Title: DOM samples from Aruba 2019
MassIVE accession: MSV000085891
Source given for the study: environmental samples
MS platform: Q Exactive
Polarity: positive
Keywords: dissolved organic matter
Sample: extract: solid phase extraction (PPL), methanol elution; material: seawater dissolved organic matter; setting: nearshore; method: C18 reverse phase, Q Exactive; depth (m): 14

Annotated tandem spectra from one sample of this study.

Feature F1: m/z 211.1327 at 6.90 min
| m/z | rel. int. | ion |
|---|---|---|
| 151.1117 | 100 | C10H15O+ loss of C2H4O2 |
| 147.1168 | 90 | C11H15+ loss of CH2O2 + H2O |
| 119.0857 | 42 | C9H11+ loss of C3H8O3 |
| 81.0704 | 39 | C6H9+ |
| 123.1170 | 35 | C9H15+ loss of C3H4O3 |
| 193.1223 | 34 | C12H17O2+ loss of H2O |
| 165.1273 | 33 | C11H17O+ loss of CH2O2 |
| 105.0702 | 31 | C8H9+ |
| 175.1119 | 29 | C12H15O+ loss of 2 H2O |
| 123.0807 | 24 | C8H11O+ loss of C4H8O2 |
| 107.0858 | 24 | C8H11+ |
| 121.1015 | 21 | C9H13+ loss of C3H6O3 |
| 91.0547 | 21 | C7H7+ |
| 133.1012 | 20 | C10H13+ loss of C2H6O3 |
| 157.1012 | 20 | C12H13+ loss of 3 H2O |
| 211.1329 | 17 | C12H19O3+ precursor |
| 95.0860 | 17 | C7H11+ |
| 109.0651 | 14 | C7H9O+ |
Call: Composition C12H19O3+; not identified further.

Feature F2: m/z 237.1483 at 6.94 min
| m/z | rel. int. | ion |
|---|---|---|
| 179.1066 | 100 | C11H15O2+ loss of C3H6O |
| 111.0443 | 91 | C6H7O2+ |
| 137.0960 | 67 | C9H13O+ |
| 237.1477 | 67 | C14H21O3+ precursor |
| 194.0964 | 46 |  |
| 159.1168 | 40 | C12H15+ loss of C2H6O3 |
| 219.1377 | 38 | C14H19O2+ loss of H2O |
| 121.1013 | 31 | C9H13+ |
| 119.0857 | 22 | C9H11+ |
| 177.1272 | 21 | C12H17O+ loss of C2H4O2 |
| 83.0497 | 20 | C5H7O+ |
| 191.1428 | 20 | C13H19O+ loss of CH2O2 |
| 149.0961 | 18 | C10H13O+ loss of C4H8O2 |
| 81.0705 | 18 | C6H9+ |
| 173.1323 | 18 | C13H17+ loss of CH2O2 + H2O |
| 107.0858 | 17 | C8H11+ |
| 93.0703 | 16 | C7H9+ |
| 133.1012 | 16 | C10H13+ |
Call: Composition C14H21O3+; not identified further.

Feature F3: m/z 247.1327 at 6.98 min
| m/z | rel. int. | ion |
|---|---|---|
| 101.0601 | 100 | C5H9O2+ |
| 247.1329 | 93 | C15H19O3+ precursor |
| 124.0871 | 46 |  |
| 111.0443 | 46 | C6H7O2+ |
| 229.1220 | 32 | C15H17O2+ loss of H2O |
| 123.0206 | 31 |  |
| 129.0547 | 31 | C6H9O3+ |
| 201.1273 | 21 | C14H17O+ loss of CH2O2 |
| 219.1376 | 20 | C14H19O2+ loss of CO |
| 187.1115 | 20 | C13H15O+ loss of C2H4O2 |
| 115.0754 | 18 | C6H11O2+ |
| 83.0497 | 15 | C5H7O+ |
| 145.1011 | 13 | C11H13+ |
| 143.0701 | 13 | C7H11O3+ |
| 185.0131 | 12 |  |
| 161.0809 | 12 |  |
| 173.1328 | 11 | C13H17+ loss of C2H2O3 |
| 159.1169 | 11 | C12H15+ loss of C3H4O3 |
Call: Composition C15H19O3+; not identified further.

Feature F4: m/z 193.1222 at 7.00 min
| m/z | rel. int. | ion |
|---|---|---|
| 151.1117 | 100 | C10H15O+ loss of C2H2O |
| 135.1168 | 92 | C10H15+ loss of C2H2O2 |
| 133.1012 | 62 | C10H13+ loss of C2H4O2 |
| 119.0857 | 47 | C9H11+ loss of C3H6O2 |
| 175.1481 | 38 |  |
| 107.0858 | 37 | C8H11+ loss of C4H6O2 |
| 147.1167 | 32 | C11H15+ loss of CH2O2 |
| 193.1225 | 29 | C12H17O2+ precursor |
| 175.1117 | 26 | C12H15O+ loss of H2O |
| 93.0704 | 24 | C7H9+ |
| 105.0702 | 22 | C8H9+ loss of C4H8O2 |
| 123.1169 | 19 | C9H15+ loss of C3H2O2 |
| 120.0528 | 14 |  |
| 95.0860 | 14 | C7H11+ loss of C5H6O2 |
| 91.0548 | 13 | C7H7+ |
| 123.0807 | 13 | C8H11O+ loss of C4H6O |
| 81.0705 | 13 | C6H9+ |
| 109.0651 | 12 | C7H9O+ loss of C5H8O |
Call: Composition C12H17O2+; not identified further.

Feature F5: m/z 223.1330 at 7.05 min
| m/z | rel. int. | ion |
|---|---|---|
| 109.0651 | 100 | C7H9O+ |
| 205.1222 | 32 | C13H17O2+ loss of H2O |
| 163.1116 | 29 | C11H15O+ loss of C2H4O2 |
| 223.1315 | 26 | C13H19O3+ precursor |
| 107.0858 | 17 | C8H11+ |
| 121.1014 | 16 | C9H13+ |
| 99.0444 | 16 | C5H7O2+ |
| 177.1272 | 16 | C12H17O+ loss of CH2O2 |
| 145.1010 | 15 | C11H13+ loss of C2H6O3 |
| 123.0806 | 14 | C8H11O+ |
| 163.1480 | 14 |  |
| 159.1167 | 14 | C12H15+ loss of CH2O2 + H2O |
| 95.0859 | 12 | C7H11+ |
| 95.0496 | 12 | C6H7O+ |
| 187.1116 | 11 | C13H15O+ loss of 2 H2O |
| 135.1168 | 11 | C10H15+ loss of C3H4O3 |
| 119.0857 | 11 | C9H11+ |
| 81.0705 | 10 | C6H9+ |
Call: Composition C13H19O3+; not identified further.

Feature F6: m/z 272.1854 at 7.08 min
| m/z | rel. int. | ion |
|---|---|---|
| 226.1801 | 100 | C13H24NO2+ loss of CH2O2 |
| 254.1750 | 48 | C14H24NO3+ loss of H2O |
| 154.1227 | 39 | C9H16NO+ |
| 95.0860 | 32 | C7H11+ |
| 237.1487 | 24 | C14H21O3+ loss of H2O + NH3 |
| 137.0960 | 21 | C9H13O+ |
| 109.1015 | 18 | C8H13+ |
| 100.0762 | 18 | C5H10NO+ |
| 219.1377 | 16 | C14H19O2+ loss of 2 H2O + NH3 |
| 255.1587 | 16 | C14H23O4+ loss of NH3 |
| 81.0705 | 15 | C6H9+ |
| 151.1479 | 15 | C11H19+ |
| 177.1273 | 10 | C12H17O+ loss of C2H9NO3 |
| 159.1166 | 9 | C12H15+ |
| 76.0399 | 9 | C2H6NO2+ |
| 209.1535 | 9 | C13H21O2+ loss of CH5NO2 |
| 119.0858 | 8 | C9H11+ |
| 191.1432 | 8 | C13H19O+ loss of CH7NO3 |
Call: C14H26NO4+; most likely C14H25NO4 as [M+H]+. No structure assigned.

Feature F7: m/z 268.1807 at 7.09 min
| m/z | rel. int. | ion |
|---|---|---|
| 268.1812 | 100 | C17H22N3+ precursor |
| 122.0966 | 28 | C8H12N+ |
| 147.0916 | 19 | C9H11N2+ |
| 251.1562 | 6 |  |
| 152.0702 | 6 |  |
| 180.0652 | 6 |  |
| 107.0858 | 5 | C8H11+ |
| 84.0449 | 5 |  |
| 130.0651 | 4 | C9H8N+ |
| 250.1519 | 3 |  |
| 120.0810 | 3 | C8H10N+ |
| 170.0894 | 3 |  |
| 109.1014 | 3 | C8H13+ |
| 97.0652 | 3 |  |
| 205.1219 | 3 |  |
| 251.1280 | 3 |  |
| 208.0600 | 2 |  |
| 91.0547 | 2 | C7H7+ |
Call: C17H22N3+; most likely C17H21N3 as [M+H]+. No structure assigned.

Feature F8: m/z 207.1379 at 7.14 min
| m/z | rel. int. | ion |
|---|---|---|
| 207.1374 | 100 | C13H19O2+ precursor |
| 147.1167 | 66 | C11H15+ loss of C2H4O2 |
| 189.1273 | 64 | C13H17O+ loss of H2O |
| 151.0754 | 62 | C9H11O2+ loss of C4H8 |
| 165.1273 | 61 | C11H17O+ loss of C2H2O |
| 109.1015 | 50 | C8H13+ loss of C5H6O2 |
| 119.0858 | 50 | C9H11+ loss of C4H8O2 |
| 149.0961 | 46 | C10H13O+ loss of C3H6O |
| 107.0858 | 41 | C8H11+ |
| 189.0907 | 41 |  |
| 165.0910 | 39 | C10H13O2+ loss of C3H6 |
| 123.0806 | 39 | C8H11O+ loss of C5H8O |
| 133.1012 | 36 | C10H13+ loss of C3H6O2 |
| 105.0702 | 36 | C8H9+ |
| 161.1324 | 35 | C12H17+ loss of CH2O2 |
| 147.0805 | 33 | C10H11O+ loss of C3H8O |
| 121.1013 | 31 | C9H13+ loss of C4H6O2 |
| 161.0960 | 31 | C11H13O+ loss of C2H6O |
Call: Composition C13H19O2+; not identified further.
